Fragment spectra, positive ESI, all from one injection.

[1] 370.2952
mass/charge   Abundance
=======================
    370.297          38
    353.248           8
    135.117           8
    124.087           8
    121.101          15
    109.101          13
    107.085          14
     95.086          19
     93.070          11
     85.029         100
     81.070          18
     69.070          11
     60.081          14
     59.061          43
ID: Composition C21H40NO4+; not identified further. Retention time: 4.9 min.
Peak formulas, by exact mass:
- 370.297: C21H40NO4+ (precursor)
- 135.117: C10H15+
- 109.101: C8H13+
- 107.085: C8H11+
- 95.086: C7H11+
- 93.070: C7H9+
- 85.029: C4H5O2+
- 81.070: C6H9+
- 69.070: C5H9+
- 60.081: C3H10N+

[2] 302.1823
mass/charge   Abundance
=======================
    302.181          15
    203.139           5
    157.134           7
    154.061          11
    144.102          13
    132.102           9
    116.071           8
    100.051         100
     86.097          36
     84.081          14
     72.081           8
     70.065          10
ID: Ion C12H24N5O4+; neutral C12H23N5O4, RDBE 4; structure open. Retention time: 1.7 min.
Peak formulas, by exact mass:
- 302.181: C12H24N5O4+ (precursor)
- 203.139: C9H19N2O3+ (loss of C3H5N3O)
- 157.134: C8H17N2O+
- 154.061: C6H8N3O2+
- 144.102: C7H14NO2+
- 132.102: C6H14NO2+
- 116.071: C5H10NO2+
- 100.051: C3H6N3O+
- 86.097: C5H12N+
- 84.081: C5H10N+
- 72.081: C4H10N+
- 70.065: C4H8N+

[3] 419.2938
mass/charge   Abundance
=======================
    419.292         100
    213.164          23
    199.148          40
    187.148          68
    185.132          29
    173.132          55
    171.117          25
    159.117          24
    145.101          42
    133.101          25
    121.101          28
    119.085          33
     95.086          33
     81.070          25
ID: Composition C29H39O2+; not identified further. Retention time: 4.7 min.
Peak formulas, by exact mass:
- 419.292: C29H39O2+ (precursor)
- 213.164: C16H21+
- 199.148: C15H19+
- 187.148: C14H19+
- 185.132: C14H17+
- 173.132: C13H17+
- 171.117: C13H15+
- 159.117: C12H15+
- 145.101: C11H13+
- 119.085: C9H11+
- 95.086: C7H11+
- 81.070: C6H9+

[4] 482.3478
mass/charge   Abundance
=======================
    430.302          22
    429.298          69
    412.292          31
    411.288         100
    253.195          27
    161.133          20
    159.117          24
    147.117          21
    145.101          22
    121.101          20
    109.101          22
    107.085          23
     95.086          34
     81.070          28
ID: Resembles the [M+NH4]+ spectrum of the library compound (CCC1C(O)C2C(CC(O)C3(C)C(C(C)CC(C)C(=O)O)CCC23)C2(C)CCC(O)CC12, m/z 468.3684); the precursor differs by +O -H2. (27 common, 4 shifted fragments) Ion C27H48NO6+, neutral C27H44O6. The link is tentative. Retention time: 4.6 min.
Peak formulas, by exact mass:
- 429.298: C27H41O4+ (loss of 2 H2O + NH3)
- 411.288: C27H39O3+ (loss of H9NO3)
- 253.195: C19H25+
- 161.133: C12H17+
- 159.117: C12H15+
- 147.117: C11H15+
- 145.101: C11H13+
- 109.101: C8H13+
- 107.085: C8H11+
- 95.086: C7H11+
- 81.070: C6H9+

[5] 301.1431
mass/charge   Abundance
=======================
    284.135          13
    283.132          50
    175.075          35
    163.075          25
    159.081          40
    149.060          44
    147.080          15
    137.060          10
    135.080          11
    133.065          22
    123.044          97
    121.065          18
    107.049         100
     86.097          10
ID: Precursor ion composition C18H21O4+; no structure assigned. Retention time: 2.6 min.
Peak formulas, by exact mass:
- 283.132: C18H19O3+ (loss of H2O)
- 175.075: C11H11O2+
- 163.075: C10H11O2+
- 159.081: C11H11O+
- 149.060: C9H9O2+
- 147.080: C10H11O+
- 137.060: C8H9O2+
- 135.080: C9H11O+
- 133.065: C9H9O+
- 123.044: C7H7O2+
- 121.065: C8H9O+
- 107.049: C7H7O+

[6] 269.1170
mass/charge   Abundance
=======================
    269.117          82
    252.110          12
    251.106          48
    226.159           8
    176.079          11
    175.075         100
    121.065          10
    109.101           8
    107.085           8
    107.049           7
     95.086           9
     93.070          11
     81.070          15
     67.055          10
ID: Composition C17H17O3+; not identified further. Retention time: 3.5 min.
Peak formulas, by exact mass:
- 269.117: C17H17O3+ (precursor)
- 251.106: C17H15O2+ (loss of H2O)
- 175.075: C11H11O2+ (loss of C6H6O)
- 121.065: C8H9O+
- 107.085: C8H11+
- 107.049: C7H7O+
- 95.086: C7H11+
- 93.070: C7H9+
- 81.070: C6H9+
- 67.055: C5H7+

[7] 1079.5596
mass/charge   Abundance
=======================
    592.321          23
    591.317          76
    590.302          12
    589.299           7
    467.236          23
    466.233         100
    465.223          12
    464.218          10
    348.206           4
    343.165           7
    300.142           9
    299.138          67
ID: No annotation. Retention time: 3.8 min.

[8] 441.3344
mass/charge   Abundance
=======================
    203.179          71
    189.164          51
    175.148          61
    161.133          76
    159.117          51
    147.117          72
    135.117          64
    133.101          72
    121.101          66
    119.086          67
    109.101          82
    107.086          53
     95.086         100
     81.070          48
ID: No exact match. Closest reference: Beta-Boswellic acid, CC1CCC2(C)CCC3(C)C(=CCC4C5(C)CCC(O)C(C)(C(=O)O)C5CCC43C)C2C1C ([M+H-H2O]+ 439.3571), shifted by +1.9793 (+O -CH2). 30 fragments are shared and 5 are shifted. That gives C29H45O3+. The formula is firmer than the structure. Retention time: 4.7 min.
Peak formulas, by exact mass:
- 203.179: C15H23+
- 189.164: C14H21+
- 175.148: C13H19+
- 161.133: C12H17+
- 159.117: C12H15+
- 147.117: C11H15+
- 135.117: C10H15+
- 119.086: C9H11+
- 109.101: C8H13+
- 107.086: C8H11+
- 95.086: C7H11+
- 81.070: C6H9+

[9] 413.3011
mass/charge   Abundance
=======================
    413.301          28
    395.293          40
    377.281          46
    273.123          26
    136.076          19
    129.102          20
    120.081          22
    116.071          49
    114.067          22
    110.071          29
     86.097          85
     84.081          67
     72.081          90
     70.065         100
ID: Likely formula C22H40N2O5 ([M+H]+, ion C22H41N2O5+). Retention time: 2.4 min.
Peak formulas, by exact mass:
- 413.301: C22H41N2O5+ (precursor)
- 377.281: C22H37N2O3+ (loss of 2 H2O)
- 136.076: C8H10NO+
- 129.102: C6H13N2O+
- 120.081: C8H10N+
- 116.071: C5H10NO2+
- 86.097: C5H12N+
- 84.081: C5H10N+
- 72.081: C4H10N+
- 70.065: C4H8N+

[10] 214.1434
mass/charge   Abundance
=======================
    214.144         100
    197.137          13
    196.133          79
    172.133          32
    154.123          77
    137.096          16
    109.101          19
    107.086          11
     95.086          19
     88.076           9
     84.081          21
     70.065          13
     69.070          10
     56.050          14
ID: Composition C11H20NO3+; not identified further. Retention time: 2.1 min.
Peak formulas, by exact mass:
- 214.144: C11H20NO3+ (precursor)
- 196.133: C11H18NO2+ (loss of H2O)
- 172.133: C9H18NO2+ (loss of C2H2O)
- 154.123: C9H16NO+ (loss of C2H4O2)
- 137.096: C9H13O+ (loss of C2H7NO2)
- 109.101: C8H13+
- 107.086: C8H11+
- 95.086: C7H11+
- 88.076: C4H10NO+
- 84.081: C5H10N+
- 70.065: C4H8N+
- 69.070: C5H9+
- 56.050: C3H6N+

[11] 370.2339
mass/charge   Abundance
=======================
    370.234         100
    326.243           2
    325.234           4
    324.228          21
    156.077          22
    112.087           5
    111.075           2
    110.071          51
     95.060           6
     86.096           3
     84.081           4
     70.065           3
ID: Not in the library, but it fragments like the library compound (CCCCCCCCCCCC(=O)NC(Cc1c[nH]cn1)C(=O)O) offset by +31.9898 = +O2. 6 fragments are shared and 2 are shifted. So [M+H]+ of C18H31N3O5. The scaffold is a hypothesis. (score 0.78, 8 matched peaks). Retention time: 2.1 min.
Peak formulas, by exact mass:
- 370.234: C18H32N3O5+ (precursor)
- 324.228: C17H30N3O3+ (loss of CH2O2)
- 156.077: C6H10N3O2+
- 112.087: C5H10N3+
- 110.071: C5H8N3+
- 95.060: C5H7N2+

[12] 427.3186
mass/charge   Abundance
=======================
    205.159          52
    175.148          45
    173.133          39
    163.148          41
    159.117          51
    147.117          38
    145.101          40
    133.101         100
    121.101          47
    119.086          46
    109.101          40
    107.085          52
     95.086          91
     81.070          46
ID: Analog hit: Asiatic Acid | CC1CCC2(C(=O)O)CCC3(C)C(=CCC4C5(C)CC(O)C(O)C(C)(CO)C5CCC43C)C2C1C | [M+H-H2O]+ | delta -44.0262 | -C2H4O. (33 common, 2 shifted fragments) Ion formula C28H43O3+. Treat the relationship as a lead only. Retention time: 4.9 min.
Peak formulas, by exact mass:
- 205.159: C14H21O+
- 175.148: C13H19+
- 173.133: C13H17+
- 163.148: C12H19+
- 159.117: C12H15+
- 147.117: C11H15+
- 145.101: C11H13+
- 119.086: C9H11+
- 109.101: C8H13+
- 107.085: C8H11+
- 95.086: C7H11+
- 81.070: C6H9+

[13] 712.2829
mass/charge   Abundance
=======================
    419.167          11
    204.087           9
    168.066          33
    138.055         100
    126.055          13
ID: Not annotated. Retention time: 1.1 min.

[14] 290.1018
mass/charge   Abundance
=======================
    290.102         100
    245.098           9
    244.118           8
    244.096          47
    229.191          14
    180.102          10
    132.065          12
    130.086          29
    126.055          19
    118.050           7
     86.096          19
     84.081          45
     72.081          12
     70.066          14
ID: Composition C15H16NO5+; not identified further. Retention time: 1.2 min.
Peak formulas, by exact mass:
- 290.102: C15H16NO5+ (precursor)
- 244.096: C14H14NO3+ (loss of CH2O2)
- 132.065: C5H10NO3+
- 126.055: C6H8NO2+
- 118.050: C4H8NO3+
- 84.081: C5H10N+
- 72.081: C4H10N+
- 70.066: C4H8N+

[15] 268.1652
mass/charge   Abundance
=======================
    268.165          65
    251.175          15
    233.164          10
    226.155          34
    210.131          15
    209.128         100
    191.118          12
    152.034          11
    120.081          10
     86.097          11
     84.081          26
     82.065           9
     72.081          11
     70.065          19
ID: Ion formula probably C13H22N3O3+. Retention time: 1.2 min.
Peak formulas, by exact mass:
- 268.165: C13H22N3O3+ (precursor)
- 226.155: C11H20N3O2+ (loss of C2H2O)
- 209.128: C11H17N2O2+ (loss of C2H5NO)
- 191.118: C11H15N2O+ (loss of C2H7NO2)
- 152.034: C7H6NO3+
- 120.081: C8H10N+
- 86.097: C5H12N+
- 84.081: C5H10N+
- 82.065: C5H8N+
- 72.081: C4H10N+
- 70.065: C4H8N+

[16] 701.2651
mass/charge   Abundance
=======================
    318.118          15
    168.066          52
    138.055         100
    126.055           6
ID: Composition C27H45N2O19+; not identified further. Retention time: 1.3 min.
Peak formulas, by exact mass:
- 318.118: C13H20NO8+
- 168.066: C8H10NO3+
- 138.055: C7H8NO2+
- 126.055: C6H8NO2+

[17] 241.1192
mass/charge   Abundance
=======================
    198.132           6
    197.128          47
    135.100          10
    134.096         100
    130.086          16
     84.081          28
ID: Likely formula C11H16N2O4 ([M+H]+, ion C11H17N2O4+). Retention time: 1.5 min.
Chance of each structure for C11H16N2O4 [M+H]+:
- NC(CCCCn1cccc1C(=O)O)C(=O)O (in silico) 0.12
- other 0.88
Peak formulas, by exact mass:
- 197.128: C10H17N2O2+ (loss of CO2)
- 134.096: C9H12N+
- 130.086: C6H12NO2+
- 84.081: C5H10N+

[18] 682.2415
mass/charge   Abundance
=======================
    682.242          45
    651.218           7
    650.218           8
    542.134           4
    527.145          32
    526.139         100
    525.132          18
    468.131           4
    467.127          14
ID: Unknown. Retention time: 4.0 min.

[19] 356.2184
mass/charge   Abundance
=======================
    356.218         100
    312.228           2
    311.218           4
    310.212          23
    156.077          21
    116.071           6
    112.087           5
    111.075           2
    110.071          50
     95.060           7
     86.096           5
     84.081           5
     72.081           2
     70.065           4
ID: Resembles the [M+H]+ spectrum of C10:0 N-Acyl Histidine (CCCCCCCCCC(=O)NC(Cc1c[nH]cn1)C(=O)O, m/z 310.2125); the precursor differs by +CH2O2. (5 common, 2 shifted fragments) So [M+H]+ of C17H29N3O5. The formula is firmer than the structure. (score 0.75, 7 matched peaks). Retention time: 1.7 min.
Peak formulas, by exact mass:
- 356.218: C17H30N3O5+ (precursor)
- 310.212: C16H28N3O3+ (loss of CH2O2)
- 156.077: C6H10N3O2+
- 110.071: C5H8N3+
- 95.060: C5H7N2+

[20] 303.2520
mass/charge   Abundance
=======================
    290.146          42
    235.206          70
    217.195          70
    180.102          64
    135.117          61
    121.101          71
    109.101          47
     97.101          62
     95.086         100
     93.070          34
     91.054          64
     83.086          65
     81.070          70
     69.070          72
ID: Likely formula C17H34O4 ([M+H]+, ion C17H35O4+). Retention time: 4.7 min.
Chance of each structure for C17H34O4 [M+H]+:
- methyl 10,16-dihydroxyhexadecanoate, COC(=O)CCCCCCCCC(O)CCCCCCO 0.28
- methyl 9,16-dihydroxyhexadecanoate, COC(=O)CCCCCCCC(O)CCCCCCCO 0.14
- methyl 7,16-dihydroxyhexadecanoate, COC(=O)CCCCCC(O)CCCCCCCCCO 0.04
- methyl 8,16-dihydroxyhexadecanoate, COC(=O)CCCCCCC(O)CCCCCCCCO 0.03
- other 0.51
Peak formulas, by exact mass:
- 235.206: C16H27O+ (loss of CH8O3)
- 217.195: C16H25+ (loss of CH10O4)
- 135.117: C10H15+
- 109.101: C8H13+
- 97.101: C7H13+
- 95.086: C7H11+
- 93.070: C7H9+
- 91.054: C7H7+
- 83.086: C6H11+
- 81.070: C6H9+
- 69.070: C5H9+

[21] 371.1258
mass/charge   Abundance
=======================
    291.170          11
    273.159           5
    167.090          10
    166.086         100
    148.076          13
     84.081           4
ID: Unassigned. Retention time: 2.6 min.

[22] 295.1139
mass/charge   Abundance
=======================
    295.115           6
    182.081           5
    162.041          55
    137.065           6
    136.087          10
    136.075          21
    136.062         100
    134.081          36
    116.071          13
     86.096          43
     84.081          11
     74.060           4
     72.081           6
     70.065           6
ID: Likely formula C11H14N6O4 ([M+H]+, ion C11H15N6O4+). Retention time: 1.7 min.
Chance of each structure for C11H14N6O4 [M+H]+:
- COC(=O)C(NC(=O)Nc1ncnc2nc[nH]c12)C(C)O (in silico) 0.21
- other 0.79
Peak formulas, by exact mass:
- 295.115: C11H15N6O4+ (precursor)
- 162.041: C6H4N5O+
- 136.087: C7H10N3+
- 136.075: C8H10NO+
- 136.062: C5H6N5+
- 134.081: C5H12NO3+
- 116.071: C5H10NO2+
- 86.096: C5H12N+
- 84.081: C5H10N+
- 74.060: C3H8NO+
- 72.081: C4H10N+
- 70.065: C4H8N+

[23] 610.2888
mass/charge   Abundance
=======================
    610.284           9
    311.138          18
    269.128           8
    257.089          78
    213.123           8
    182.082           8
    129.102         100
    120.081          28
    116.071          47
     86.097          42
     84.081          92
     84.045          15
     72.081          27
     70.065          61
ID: Likely formula C31H39N5O8 ([M+H]+, ion C31H40N5O8+). Retention time: 2.4 min.
Peak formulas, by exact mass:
- 610.284: C31H40N5O8+ (precursor)
- 311.138: C18H19N2O3+
- 269.128: C16H17N2O2+
- 213.123: C10H17N2O3+
- 182.082: C9H12NO3+
- 129.102: C6H13N2O+
- 120.081: C8H10N+
- 116.071: C5H10NO2+
- 86.097: C5H12N+
- 84.081: C5H10N+
- 84.045: C4H6NO+
- 72.081: C4H10N+
- 70.065: C4H8N+

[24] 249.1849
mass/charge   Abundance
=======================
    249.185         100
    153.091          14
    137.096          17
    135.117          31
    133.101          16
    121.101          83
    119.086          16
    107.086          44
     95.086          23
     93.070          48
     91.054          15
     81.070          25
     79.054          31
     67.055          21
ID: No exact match. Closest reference: FA 18:3;O ([M+H-H2O]+ 277.2162), shifted by -28.0313 (-C2H4). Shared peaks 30, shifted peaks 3. That gives C16H25O2+. Treat the relationship as a lead only. Retention time: 3.8 min.
Peak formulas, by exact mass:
- 249.185: C16H25O2+ (precursor)
- 137.096: C9H13O+
- 135.117: C10H15+
- 119.086: C9H11+
- 107.086: C8H11+
- 95.086: C7H11+
- 93.070: C7H9+
- 91.054: C7H7+
- 81.070: C6H9+
- 79.054: C6H7+
- 67.055: C5H7+

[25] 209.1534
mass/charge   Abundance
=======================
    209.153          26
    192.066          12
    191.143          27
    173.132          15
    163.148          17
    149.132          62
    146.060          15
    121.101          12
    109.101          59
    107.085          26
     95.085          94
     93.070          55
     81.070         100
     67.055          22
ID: Composition C13H21O2+; not identified further. Retention time: 1.9 min.
Peak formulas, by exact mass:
- 209.153: C13H21O2+ (precursor)
- 191.143: C13H19O+ (loss of H2O)
- 173.132: C13H17+ (loss of 2 H2O)
- 163.148: C12H19+ (loss of CH2O2)
- 149.132: C11H17+ (loss of C2H4O2)
- 109.101: C8H13+
- 107.085: C8H11+
- 95.085: C7H11+
- 93.070: C7H9+
- 81.070: C6H9+
- 67.055: C5H7+

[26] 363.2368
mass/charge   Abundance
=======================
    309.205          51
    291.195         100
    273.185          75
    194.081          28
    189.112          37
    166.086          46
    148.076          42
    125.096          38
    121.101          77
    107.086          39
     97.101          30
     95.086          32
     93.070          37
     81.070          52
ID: Likely formula C18H34O7 ([M+H]+, ion C18H35O7+). Retention time: 3.1 min.
Peak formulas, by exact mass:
- 309.205: C18H29O4+ (loss of 3 H2O)
- 291.195: C18H27O3+ (loss of H8O4)
- 273.185: C18H25O2+ (loss of H10O5)
- 189.112: C9H17O4+
- 125.096: C8H13O+
- 107.086: C8H11+
- 97.101: C7H13+
- 95.086: C7H11+
- 93.070: C7H9+
- 81.070: C6H9+

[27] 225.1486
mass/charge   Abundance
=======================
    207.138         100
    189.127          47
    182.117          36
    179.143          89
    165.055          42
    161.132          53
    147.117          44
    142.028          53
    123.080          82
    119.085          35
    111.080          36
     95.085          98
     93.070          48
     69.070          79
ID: Composition C13H21O3+; not identified further. Retention time: 2.7 min.
Peak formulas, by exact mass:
- 207.138: C13H19O2+ (loss of H2O)
- 189.127: C13H17O+ (loss of 2 H2O)
- 179.143: C12H19O+ (loss of CH2O2)
- 161.132: C12H17+ (loss of CH2O2 + H2O)
- 147.117: C11H15+ (loss of C2H6O3)
- 123.080: C8H11O+
- 119.085: C9H11+
- 111.080: C7H11O+
- 95.085: C7H11+
- 93.070: C7H9+
- 69.070: C5H9+

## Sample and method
Source: Mus musculus
Instrument: Q Exactive
Study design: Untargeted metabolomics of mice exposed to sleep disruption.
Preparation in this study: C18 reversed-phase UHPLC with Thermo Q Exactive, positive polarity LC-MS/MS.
Strain: C57BL/6N
Treatment: sleep disruption (group not specified)
Method: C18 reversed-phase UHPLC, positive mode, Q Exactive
Title: ONR MouseStudy
